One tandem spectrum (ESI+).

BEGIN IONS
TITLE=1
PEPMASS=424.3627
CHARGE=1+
89.060 100
239.149 68 C10H23O6+
133.086 45
177.112 6
195.122 5 C8H19O5+
151.097 5 C6H15O4+
407.339 3
391.886 3
153.883 3
END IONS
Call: [M+NH4]+ of C22H46O6: Laureth-5, CCCCCCCCCCCCOCCOCCOCCOCCOCCO, or an isomer much like it. Estimated probability 0.91. Observed at 8.4 min.
Candidates for C22H46O6 [M+NH4]+, with the chance of each: Laureth-5, CCCCCCCCCCCCOCCOCCOCCOCCOCCO 35%; CCCCCCCCCCC(C)OCCOCCOCCOCCOCCO 6%; not listed 59%

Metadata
Species: Solanum tuberosum
Acquired on: Orbitrap
Run details: extract: methanol with 1% acetic acid; material: tuber skin (periderm)
MassIVE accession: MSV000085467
